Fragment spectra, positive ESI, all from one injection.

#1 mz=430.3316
147.117;0.126 <C11H15+>,157.098;0.126
180.103;0.185 <C10H14NO2+>,253.192;0.183
271.207;0.383 <C19H27O+>,304.111;0.131
383.295;0.133 <C26H39O2+ (loss of CH5NO)>,412.321;0.743 <C27H42NO2+ (loss of H2O)>
413.319;0.294,430.336;1.000 <precursor>
Result: The ion is C27H44NO3+. Confidence 0.92. Elutes at 215 s.

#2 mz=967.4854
357.279;0.110,358.279;0.064
379.256;0.065,397.221;0.049
397.271;1.000,398.275;0.251
495.243;0.078,771.544;0.046
869.529;0.095 <C48H78NaO10S+ (loss of H2O4S)>,870.526;0.052
Result: The ion is C48H80NaO14S2+. Likely class: Steroids and steroid derivatives. Confidence 1.00. Elutes at 266 s.
Possible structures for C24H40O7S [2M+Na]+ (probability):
  CC(CCC(=O)O)C1CCC2C3CCC4CC(OS(=O)(=O)O)CCC4(C)C3CC(O)C12C 0.30
  Ursodeoxycholic acid 3-sulfate, CC(CCC(=O)O)C1CCC2C3C(O)CC4CC(OS(=O)(=O)O)CCC4(C)C3CCC12C 0.05
  something else 0.65

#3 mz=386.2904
85.028;0.082 <C4H5O2+>,95.085;0.121 <C7H11+>
109.099;0.090,131.032;0.043
165.166;0.066,183.177;0.120
197.138;0.051,289.144;0.044
344.122;0.048,386.292;1.000 <precursor>
Result: Lipid: CAR 14:1;O (C21H39NO5, [M+H]+). Elutes at 283 s.

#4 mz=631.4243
159.118;0.150 <C12H15+>,163.062;0.356 <C6H11O5+>
295.240;0.157,313.248;0.601
314.255;0.341,423.361;0.140 <C30H47O+>
451.362;1.000 <C24H51O7+>,452.359;0.286
469.370;0.496 <C31H49O3+>,470.373;0.227
Result: The ion is C37H59O8+. Likely class: Prenol lipids. Confidence 0.94. Elutes at 363 s.

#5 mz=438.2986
257.140;0.073,266.285;0.626 <C18H36N+>
267.291;0.135,275.150;0.200
284.291;0.083,299.255;0.112
364.262;0.088 <C18H39NO4P+ (loss of C3H6O2)>,418.382;0.091
420.286;0.103 <C21H43NO5P+ (loss of H2O)>,438.298;1.000 <precursor>
Result: The ion is C21H45NO6P+. Confidence 0.93. Elutes at 367 s.

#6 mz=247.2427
95.084;0.084 <C7H11+>,107.086;0.085 <C8H11+>
109.101;0.060 <C8H13+>,121.102;0.114 <C9H13+>
123.117;0.081 <C9H15+>,135.117;0.196 <C10H15+>
149.134;0.221 <C11H17+ (loss of C7H14)>,163.148;0.121 <C12H19+ (loss of C6H12)>
177.165;0.063 <C13H21+ (loss of C5H10)>,247.242;1.000 <precursor>
Result: The ion is C18H31+. Confidence 1.00. Elutes at 381 s.

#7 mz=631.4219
103.040;0.171 <C4H7O3+>,145.048;0.261 <C6H9O4+>
163.060;0.440 <C6H11O5+>,295.241;0.165 <C22H31+>
313.251;0.627 <C22H33O+>,314.257;0.206
451.355;1.000 <C31H47O2+>,452.360;0.279
469.369;0.444 <C31H49O3+>,470.372;0.214
Result: The ion is C37H59O8+. Likely class: Prenol lipids. Confidence 0.94. Elutes at 418 s.

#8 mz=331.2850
81.070;0.210 <C6H9+>,95.083;0.237
97.101;0.131 <C7H13+>,109.104;0.112
149.062;0.141,239.237;1.000 <C16H31O+ (loss of C3H8O3)>
313.272;0.671 <C19H37O3+ (loss of H2O)>,314.281;0.098
329.198;0.094,329.257;0.250
Result: C19H39O4+; most likely C19H38O4 as [M+H]+. No structure assigned. Confidence 0.90. Elutes at 423 s.

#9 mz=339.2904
81.069;0.066 <C6H9+>,83.086;0.135 <C6H11+>
95.086;0.056 <C7H11+>,97.103;0.038 <C7H13+>
109.102;0.072 <C8H13+>,121.103;0.078 <C9H13+>
135.117;0.061 <C10H15+>,265.252;0.057 <C18H33O+ (loss of C3H6O2)>
337.106;0.049,339.290;1.000 <precursor>
Result: The ion is C21H39O3+. Likely class: Glycerolipids. Confidence 1.00. Elutes at 431 s.

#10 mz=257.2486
81.071;0.048 <C6H9+>,83.085;0.042 <C6H11+>
85.101;0.102 <C6H13+>,89.057;0.053
101.059;0.068 <C5H9O2+>,103.075;0.085 <C5H11O2+>
117.092;0.083 <C6H13O2+>,125.100;0.052
145.122;0.048 <C8H17O2+>,257.248;1.000 <precursor>
Result: The ion is C16H33O2+. Confidence 0.99. Elutes at 450 s.
Possible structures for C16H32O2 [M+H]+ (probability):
  Methyl pentadecanoate, CCCCCCCCCCCCCCC(=O)OC 0.30
  Tetradecyl acetate, CCCCCCCCCCCCCCOC(C)=O 0.05
  Ethyl myristate, CCCCCCCCCCCCCC(=O)OCC 0.05
  Palmitic acid, CCCCCCCCCCCCCCCC(=O)O 0.03
  something else 0.57

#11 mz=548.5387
106.967;0.130,171.037;0.152
226.957;0.291,264.270;0.587 <C18H34N+>
298.348;1.000 <C20H44N+>,299.355;0.230
344.017;0.130,396.367;0.148
483.006;0.178,543.191;0.178
Result: [M+H-H2O]+ of Cer 18:1;O2/18:0, C36H71NO3 (rule-based lipid annotation). Elutes at 628 s.

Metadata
Species: Homo sapiens
Instrument: impact
Study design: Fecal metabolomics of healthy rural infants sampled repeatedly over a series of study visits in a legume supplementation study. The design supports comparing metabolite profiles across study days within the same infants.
Run details: method: C18 reverse phase, ESI positive, Maxis Impact HD; extract: ethanol-water (9:1); time: day 24; clinical group: healthy; material: feces
Data set: Malawi Legume Study
Accession: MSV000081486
